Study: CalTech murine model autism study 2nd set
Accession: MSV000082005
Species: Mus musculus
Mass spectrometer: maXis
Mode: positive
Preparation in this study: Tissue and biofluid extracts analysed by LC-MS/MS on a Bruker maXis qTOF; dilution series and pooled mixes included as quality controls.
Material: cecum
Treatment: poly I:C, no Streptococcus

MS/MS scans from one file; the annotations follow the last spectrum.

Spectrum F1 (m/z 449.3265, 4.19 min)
- 413.3063; 999 <C27H41O3+ (2 H2O lost)>
- 395.2939; 782 <C27H39O2+ (3 H2O lost)>
- 414.3102; 286
- 396.2971; 283
- 253.1966; 245
- 270.1977; 204 <C19H26O+•>
- 211.1469; 188
- 431.3178; 181
- 271.2049; 176 <C19H27O+>
- 415.3388; 113
- 255.1770; 111
- 377.2832; 108 <C27H37O+ (H8O4 lost)>
- 173.1338; 88
- 269.1901; 82
- 252.1888; 79
- 171.1173; 70 <C13H15+>
- 161.1356; 68
- 313.2185; 65
- 155.0840; 61
- 169.1028; 61
- 129.0699; 61 <C10H9+>
- 197.1319; 61 <C15H17+>
- 293.2085; 60
- 212.1528; 59
- 183.1116; 58
- 159.1175; 58 <C12H15+>
- 237.1604; 55
- 185.1350; 54
- 157.1040; 53
- 198.1391; 52
- 272.2069; 52
- 429.2953; 52
- 95.0851; 51 <C7H11+>
- 199.1489; 50 <C15H19+>
- 413.2510; 50
- 255.2075; 50
Spectrum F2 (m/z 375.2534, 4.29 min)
- 339.2318; 999 <C23H31O2+ (2 H2O lost)>
- 357.2424; 708 <C23H33O3+ (H2O lost)>
- 375.2525; 418 <C23H35O4+ (precursor)>
- 321.2210; 356 <C23H29O+ (3 H2O lost)>
- 257.1536; 189 <C17H21O2+>
- 358.2477; 160
- 340.2350; 145
- 231.1393; 118
- 169.1012; 98 <C13H13+>
- 171.1171; 95 <C13H15+>
- 322.2236; 71
- 303.2088; 69
- 213.1277; 65 <C15H17O+>
- 239.1432; 58
- 209.1316; 55
- 185.1331; 54 <C14H17+>
- 195.1167; 54 <C15H15+>
- 229.1226; 51 <C15H17O2+>
- 197.1323; 50 <C15H17+>
- 157.1018; 49 <C12H13+>
- 271.1715; 47
- 341.2368; 43
- 283.1678; 41
- 227.1432; 41 <C16H19O+>
Spectrum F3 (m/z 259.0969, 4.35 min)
- 149.0598; 999 <C9H9O2+ (piece *C(=O)C(C)c1ccc(O)cc1)>
- 259.0974; 883 <C15H15O4+ (precursor)>
- 121.0656; 523 <C8H9O+ (piece *C(C)c1ccc(O)cc1)>
- 165.0554; 268 <C9H9O3+ (piece *C(C)C(=O)c1ccc(O)cc1O)>
- 213.0921; 108
- 137.0614; 87
- 119.0482; 82 <C8H7O+>
- 150.0642; 63
- 241.0915; 43
Spectrum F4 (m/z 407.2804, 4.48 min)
- 353.2470; 999 <C24H33O2+ (3 H2O lost)>
- 389.2703; 776 <C24H37O4+ (H2O lost)>
- 371.2571; 759 <C24H35O3+ (2 H2O lost)>
- 407.2802; 672
- 335.2379; 371 <C24H31O+ (H8O4 lost)>
- 387.2495; 301
- 390.2736; 298
- 343.2606; 253
- 163.1109; 222 <C11H15O+>
- 336.2409; 209
- 372.2594; 175
- 159.1171; 164 <C12H15+>
- 145.1027; 162
- 373.2720; 149
- 351.2327; 144
- 186.1342; 139
- 147.1176; 133 <C11H15+>
- 193.1224; 131 <C12H17O2+>
- 157.1024; 123
- 183.1139; 118
- 325.2534; 118 <C23H33O+ (CH6O4 lost)>
- 195.1392; 115
- 355.2576; 115
- 405.2738; 102
- 175.1101; 99
- 388.2561; 97
- 199.1480; 94 <C15H19+>
- 215.1445; 94
- 105.0733; 92
- 133.1010; 92 <C10H13+>
- 171.1173; 89 <C13H15+>
- 187.1127; 87 <C13H15O+>
- 207.1436; 87
- 293.2274; 86 <C22H29+>
- 399.7109; 84
- 223.1537; 83 <C10H23O5+>
Spectrum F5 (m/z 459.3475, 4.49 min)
- 459.3456; 999 <C29H47O4+ (precursor)>
- 441.3377; 947 <C29H45O3+ (H2O lost)>
- 423.3229; 225
- 442.3387; 180
- 207.1766; 155
- 189.1630; 150 <C14H21+>
- 203.1795; 124 <C15H23+>
- 159.1179; 113
- 161.1326; 106 <C12H17+>
- 199.1490; 93 <C15H19+>
- 175.1474; 90 <C13H19+>
- 121.1026; 89
- 163.1474; 89 <C12H19+>
- 405.3143; 87 <C29H41O+ (3 H2O lost)>
- 133.1011; 85 <C10H13+>
- 147.1160; 85 <C11H15+>
- 261.1820; 83
- 424.3274; 82
- 275.2018; 75 <C18H27O2+>
- 135.1177; 74 <C10H15+>
- 429.3329; 72
- 411.3278; 69
- 249.1864; 63
- 137.0961; 62 <C9H13O+>
- 229.1596; 62 <C16H21O+>
- 393.3125; 61
- 173.1331; 60 <C13H17+>
- 213.1626; 60
- 95.0855; 58 <C7H11+>
- 149.1302; 57
- 201.1665; 54
- 245.1937; 54
- 247.2063; 53 <C17H27O+>
- 221.1557; 51
- 217.1621; 49
- 215.1783; 48
Spectrum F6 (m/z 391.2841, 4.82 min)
- 355.2635; 999 <C24H35O2+ (2 H2O lost)>
- 373.2739; 856 <C24H37O3+ (H2O lost)>
- 353.2478; 466
- 389.2684; 324
- 371.2585; 227
- 374.2785; 187
- 337.2515; 180 <C24H33O+ (3 H2O lost)>
- 356.2672; 171
- 159.1171; 144 <C12H15+>
- 391.2837; 129 <C24H39O4+ (precursor)>
- 354.2531; 109
- 335.2371; 82
- 145.1006; 69 <C11H13+>
- 245.1538; 58 <C16H21O2+>
- 161.1341; 56
- 372.2603; 48
- 271.1695; 48
- 336.2462; 46
- 185.1332; 46 <C14H17+>
- 173.1318; 44 <C13H17+>
- 121.1039; 44
- 135.1163; 41 <C10H15+>
Spectrum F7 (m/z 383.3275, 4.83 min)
- 365.3171; 999 <C22H41N2O2+ (H2O lost)>
- 383.3259; 300 <C22H43N2O3+ (precursor)>
- 348.2896; 235 <C22H38NO2+ (H2O + NH3 lost)>
- 366.3197; 199
Spectrum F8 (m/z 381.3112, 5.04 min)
- 363.3012; 999 <C22H39N2O2+ (H2O lost)>
- 381.3112; 436 <C22H41N2O3+ (precursor)>
- 346.2790; 173
- 364.3002; 159
- 257.1899; 102
- 365.3060; 100
- 133.0997; 92
- 350.3031; 77
- 379.2510; 72
- 182.1169; 68 <C10H16NO2+>
- 361.2822; 68
- 379.2915; 66
- 135.1075; 62
- 137.1301; 59
- 265.1053; 57
- 335.1696; 55
- 245.1152; 54
- 254.1514; 52
- 289.1820; 52
- 243.0758; 51
- 279.2120; 51
- 129.0793; 49
- 155.0571; 49
- 193.1323; 49
- 213.1214; 49
- 373.9013; 49
- 161.1327; 48 <C12H17+>
- 79.0537; 46 <C6H7+>
- 123.0808; 46 <C8H11O+>
- 355.2196; 46
- 287.2390; 45
- 336.6649; 45
- 284.1925; 43
- 318.1529; 43
- 147.1163; 42 <C11H15+>
- 171.1096; 42
Spectrum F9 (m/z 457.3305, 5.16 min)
- 439.3216; 999 <C29H43O3+ (H2O lost)>
- 457.3306; 745 <C29H45O4+ (precursor)>
- 409.3128; 292
- 187.1518; 240
- 421.3148; 240
- 440.3183; 227
- 175.1481; 217 <C13H19+>
- 193.1589; 206 <C13H21O+>
- 119.0855; 199 <C9H11+>
- 201.1633; 194 <C15H21+>
- 135.1171; 192 <C10H15+>
- 145.1025; 188
- 159.1181; 185
- 441.3386; 176
- 277.1776; 161
- 163.1520; 160
- 157.1014; 155 <C12H13+>
- 189.1265; 150 <C13H17O+>
- 161.1317; 142 <C12H17+>
- 149.1356; 140
- 173.1351; 124
- 121.1031; 121
- 133.1004; 119 <C10H13+>
- 185.1385; 115
- 427.3222; 115 <C28H43O3+ (CH2O lost)>
- 107.0874; 109
- 186.1407; 103 <C14H18+•>
- 95.0834; 101
- 189.1660; 101
- 203.1804; 100 <C15H23+>
- 205.1593; 96 <C14H21O+>
- 259.1681; 92
- 229.1570; 89
- 231.1667; 87
- 147.0845; 83
- 422.3153; 81
Spectrum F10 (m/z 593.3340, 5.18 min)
- 180.1017; 999 <C10H14NO2+>
- 303.1700; 690 <C17H23N2O3+>
- 593.3344; 329 <C33H45N4O6+ (precursor)>
- 468.2482; 157 <C26H34N3O5+>
- 304.1730; 145
- 124.0779; 126
- 181.1062; 71
- 138.0919; 57 <C8H12NO+>
- 590.4770; 55
Spectrum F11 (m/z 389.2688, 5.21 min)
- 389.2682; 999 <C24H37O4+ (precursor)>
- 371.2572; 399 <C24H35O3+ (H2O lost)>
- 353.2479; 330 <C24H33O2+ (2 H2O lost)>
- 335.2367; 102 <C24H31O+ (3 H2O lost)>
- 372.2610; 70
- 354.2523; 62
- 159.1179; 46 <C12H15+>
- 175.1110; 45 <C12H15O+>
- 135.1174; 42 <C10H15+>
- 343.2645; 42 <C23H35O2+ (CH2O2 lost)>
- 189.1281; 35 <C13H17O+>
- 183.1176; 33 <C14H15+>
- 171.1145; 32
- 147.1195; 32
- 355.2645; 27
- 133.1019; 26 <C10H13+>
- 157.1042; 26
- 197.1320; 24 <C15H17+>
- 325.2504; 24
- 163.1125; 23 <C11H15O+>
- 95.0858; 22 <C7H11+>
- 211.1521; 22
- 235.1711; 21
- 198.1342; 20
- 373.2887; 19
- 161.1306; 19
- 239.1812; 19
- 143.0852; 19 <C11H11+>
- 193.1223; 19 <C12H17O2+>
- 261.1841; 17 <C17H25O2+>
- 181.1202; 17
- 307.2427; 17 <C23H31+ (CH6O4 lost)>
- 134.1066; 16
- 149.1299; 16
Spectrum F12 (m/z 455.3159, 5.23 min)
- 455.3165; 999 <C29H43O4+ (precursor)>
- 437.3054; 708 <C29H41O3+ (H2O lost)>
- 159.1169; 303 <C12H15+>
- 409.3109; 240 <C28H41O2+ (CH2O2 lost)>
- 425.3084; 234
- 438.3109; 213
- 175.1475; 160 <C13H19+>
- 187.1472; 158 <C14H19+>
- 275.1644; 149 <C17H23O3+>
- 163.1475; 142 <C12H19+>
- 289.1798; 140 <C18H25O3+>
- 261.1483; 137 <C16H21O3+>
- 145.1008; 117 <C11H13+>
- 410.3149; 109
- 205.1608; 104
- 185.1320; 101 <C14H17+>
- 391.3030; 100
- 201.1642; 97 <C15H21+>
- 189.1649; 97
- 173.1328; 96 <C13H17+>
- 119.0868; 81
- 149.1310; 80
- 439.3154; 78
- 231.1378; 76 <C15H19O2+>
- 121.1021; 76 <C9H13+>
- 161.1316; 74 <C12H17+>
- 243.1427; 63
- 193.1600; 59
- 199.1487; 57 <C15H19+>
- 419.2967; 55
- 157.1029; 53
- 203.1429; 51 <C14H19O+>
- 343.2303; 51
- 183.1167; 49 <C14H15+>
- 215.1811; 48
- 219.1705; 48
Spectrum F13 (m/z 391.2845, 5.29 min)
- 373.2738; 999 <C24H37O3+ (H2O lost)>
- 355.2626; 474 <C24H35O2+ (2 H2O lost)>
- 374.2767; 194
- 391.2873; 105 <C24H39O4+ (precursor)>
- 356.2662; 96
- 327.2694; 80 <C23H35O+ (CH2O2 + H2O lost)>
- 147.1163; 78 <C11H15+>
- 371.2594; 77
- 389.2689; 73
- 159.1179; 73
- 215.1796; 68 <C16H23+>
- 135.1168; 63 <C10H15+>
- 161.1345; 60
- 175.1480; 59 <C13H19+>
- 213.1638; 57 <C16H21+>
- 145.1037; 57
- 133.1019; 52 <C10H13+>
- 211.1350; 51
- 149.1332; 50 <C11H17+>
- 121.1046; 49
- 201.1633; 47 <C15H21+>
- 261.1859; 46 <C17H25O2+>
- 119.0823; 46
- 337.2532; 45 <C24H33O+ (3 H2O lost)>
- 263.1660; 43
- 163.1478; 42 <C12H19+>
- 117.0698; 41 <C9H9+>
Spectrum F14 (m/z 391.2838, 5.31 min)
- 373.2741; 999 <C24H37O3+ (H2O lost)>
- 355.2632; 889 <C24H35O2+ (2 H2O lost)>
- 374.2793; 183
- 356.2671; 158
- 391.2870; 139 <C24H39O4+ (precursor)>
- 133.1013; 105 <C10H13+>
- 161.1329; 93 <C12H17+>
- 119.0869; 89
- 159.1180; 77
- 135.1163; 73 <C10H15+>
- 107.0850; 71 <C8H11+>
- 213.1636; 69 <C16H21+>
- 337.2512; 64
- 147.1172; 46 <C11H15+>
- 201.1627; 42
Spectrum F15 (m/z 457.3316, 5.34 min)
- 457.3307; 999 <C29H45O4+ (precursor)>
- 439.3216; 427 <C29H43O3+ (H2O lost)>
- 421.3104; 136 <C29H41O2+ (2 H2O lost)>
- 440.3259; 135
- 187.1474; 109 <C14H19+>
- 119.0856; 95 <C9H11+>
- 145.1012; 90 <C11H13+>
- 227.1800; 86 <C17H23+>
- 189.1667; 86
- 171.1185; 82
- 133.1008; 75 <C10H13+>
- 393.3149; 74 <C28H41O+ (CH2O2 + H2O lost)>
- 199.1490; 73 <C15H19+>
- 427.3190; 69
- 233.1551; 68
- 409.3088; 67 <C28H41O2+ (CH4O2 lost)>
- 185.1335; 61 <C14H17+>
- 149.1328; 61 <C11H17+>
- 159.1168; 57 <C12H15+>
- 259.1685; 56 <C17H23O2+>
- 161.1308; 55
- 201.1639; 54 <C15H21+>
- 175.1501; 51
- 245.1537; 51 <C16H21O2+>
- 193.1608; 49
- 163.1476; 46 <C12H19+>
- 95.0865; 44 <C7H11+>
- 135.1173; 44 <C10H15+>
- 173.1336; 43
- 213.1659; 41
- 147.1172; 40 <C11H15+>
- 228.1805; 40
- 207.1747; 40 <C14H23O+>
- 217.1202; 38
- 219.1723; 38
- 131.0860; 37 <C10H11+>
Spectrum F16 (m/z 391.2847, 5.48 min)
- 373.2744; 999 <C24H37O3+ (H2O lost)>
- 327.2683; 487 <C23H35O+ (CH2O2 + H2O lost)>
- 355.2643; 393 <C24H35O2+ (2 H2O lost)>
- 391.2844; 268 <C24H39O4+ (precursor)>
- 215.1804; 245 <C16H23+>
- 374.2778; 182
- 337.2537; 104 <C24H33O+ (3 H2O lost)>
- 309.2579; 87 <C23H33+ (CH6O4 lost)>
- 328.2737; 82
- 356.2667; 72
- 233.1898; 64
- 119.0861; 60 <C9H11+>
- 121.1018; 55 <C9H13+>
- 147.1167; 50 <C11H15+>
- 261.1840; 48 <C17H25O2+>
- 201.1637; 45 <C15H21+>
- 161.1334; 43 <C12H17+>
Spectrum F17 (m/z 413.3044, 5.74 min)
- 413.3044; 999 <C27H41O3+ (precursor)>
- 395.2943; 570 <C27H39O2+ (H2O lost)>
- 271.2274; 216 <C16H31O3+>
- 119.0854; 152 <C9H11+>
- 197.1309; 134
- 396.3015; 132 <C27H40O2+•>
- 157.1003; 101 <C12H13+>
- 159.1182; 93
- 133.0990; 81
- 225.1613; 80
- 123.1182; 72
- 211.1441; 72
- 223.1425; 71
- 145.0993; 70
- 183.1192; 70
- 224.1539; 57
- 353.2462; 55 <C24H33O2+ (C3H8O lost)>
- 272.2349; 52
- 146.1076; 52
- 239.1830; 51
- 117.0706; 49 <C9H9+>
- 175.1125; 49 <C12H15O+>
- 129.0666; 47
- 254.2038; 46
- 315.2410; 46
- 173.1287; 43
- 135.1166; 40 <C10H15+>
- 394.2354; 39
- 373.2736; 38 <C24H37O3+ (C3H4 lost)>
- 377.2833; 38 <C27H37O+ (2 H2O lost)>
- 155.0865; 36 <C12H11+>
- 214.0782; 35
- 215.1830; 34
- 121.1037; 34
- 252.1894; 34
- 93.0698; 32 <C7H9+>
Spectrum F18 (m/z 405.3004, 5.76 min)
- 387.2893; 999 <C25H39O3+ (H2O lost)>
- 369.2780; 872 <C25H37O2+ (2 H2O lost)>
- 159.1164; 271 <C12H15+>
- 370.2819; 230
- 355.2621; 218 <C24H35O2+ (CH6O2 lost)>
- 388.2934; 207
- 337.2524; 147 <C24H33O+ (CH8O3 lost)>
- 147.1166; 132 <C11H15+>
- 135.1175; 114 <C10H15+>
- 161.1335; 110 <C12H17+>
- 115.0784; 104
- 357.2840; 101
- 195.1366; 94
- 185.1308; 92
- 241.1920; 87
- 119.0882; 85
- 235.1696; 84 <C15H23O2+>
- 213.1636; 79 <C16H21+>
- 199.1448; 75
- 191.1438; 73 <C13H19O+>
- 133.1013; 71 <C10H13+>
- 177.1274; 67 <C12H17O+>
- 227.1480; 65
- 207.1386; 62 <C13H19O2+>
- 403.2899; 62
- 209.1411; 61
- 309.2574; 58 <C23H33+ (C2H8O4 lost)>
- 175.1503; 57
- 187.1478; 56 <C14H19+>
- 239.1823; 56
- 131.0819; 51
- 227.1748; 51
- 163.1486; 50 <C12H19+>
- 255.2126; 49
- 319.2429; 49 <C24H31+ (CH10O4 lost)>
- 165.1262; 48

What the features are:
F1 (449.3265): The ion is C27H45O5+. Class: Steroids and steroid derivatives.
Candidates for C27H46O6 [M+H-H2O]+, with the chance of each: CC(CCCC(C)C1C(O)CC2C3C(O)CC4CC(O)CCC4(C)C3CC(O)C21C)C(=O)O (0.10); something else (0.90)
F2 (375.2534): The ion is C23H35O4+. Class: Steroids and steroid derivatives.
F3 (259.0969): O-Desmethylangolensin, CC(C(=O)c1ccc(O)cc1O)c1ccc(O)cc1; C15H14O4, [M+H]+. No standard was run.
Candidates for C15H14O4 [M+H]+, with the chance of each: O-Desmethylangolensin, CC(C(=O)c1ccc(O)cc1O)c1ccc(O)cc1 (0.96); something else (0.04)
F4 (407.2804): The ion is C24H39O5+. Class: Steroids and steroid derivatives.
Candidates, with the chance of each: CC(CCC(=O)O)C1CCC2C3C(O)C(O)C4CC(O)CCC4(C)C3CC(O)C12C as [M+H-H2O]+ (0.07); CC(CCC(=O)O)C1CCC2C(CC=O)C(C3(C)CCC(O)CC3=O)CCC12C as [M+H]+ (0.05); something else (0.88)
F5 (459.3475): The ion is C29H47O4+.
F6 (391.2841): The ion is C24H39O4+. Class: Steroids and steroid derivatives.
F7 (383.3275): Likely formula C22H42N2O3 ([M+H]+, ion C22H43N2O3+).
F8 (381.3112): The ion is C22H41N2O3+.
F9 (457.3305): The ion is C29H45O4+.
F10 (593.3340): Likely formula C33H44N4O6 ([M+H]+, ion C33H45N4O6+). Class: Tetrapyrroles and derivatives.
Candidates for C33H44N4O6 [M+H]+, with the chance of each: Urobilinogen, CCC1=C(C)C(Cc2[nH]c(Cc3[nH]c(CC4NC(=O)C(C)=C4CC)c(C)c3CCC(=O)O)c(CCC(=O)O)c2C)NC1=O (0.47); CCC1=C(C)C(Cc2[nH]c(Cc3[nH]c(CC4NC(=O)C(CC)=C4C)c(C)c3CCC(=O)O)c(CCC(=O)O)c2C)NC1=O (0.14); something else (0.39)
F11 (389.2688): The ion is C24H37O4+. Class: Steroids and steroid derivatives.
F12 (455.3159): The ion is C29H43O4+.
F13 (391.2845): The ion is C24H39O4+. Class: Steroids and steroid derivatives.
F14 (391.2838): The ion is C24H39O4+.
F15 (457.3316): The ion is C29H45O4+.
F16 (391.2847): Tentative: 12-Ketolithocholic acid (C24H38O4, [M+H]+), CC(CCC(=O)O)C1CCC2C3CCC4CC(O)CCC4(C)C3CC(=O)C12C, or a close isomer.
F17 (413.3044): The ion is C27H41O3+. Class: Steroids and steroid derivatives.
Candidates for C27H40O3 [M+H]+, with the chance of each: Calcipotriol, C=C1C(=CC=C2CCCC3(C)C2CCC3C(C)C=CC(O)C2CC2)CC(O)CC1O (0.33); C=C1C(=CC=C2CCCC3(C)C2CCC3C(C)C=C=CC(C)(C)O)CC(O)CC1O (0.09); 5alpha,8alpha-Epidioxycholesta-6,9(11),22-trien-3beta-ol, CC(C)CC=CC(C)C1CCC2C34C=CC5(CC(O)CCC5(C)C3=CCC12C)OO4 (0.05); CCC(C)C=CC(C)C1CCC2C34C=CC5(CC(O)CCC5(C)C3=CCC12C)OO4 (0.04); something else (0.49)
F18 (405.3004): Likely formula C25H40O4 ([M+H]+, ion C25H41O4+). Class: Steroids and steroid derivatives.
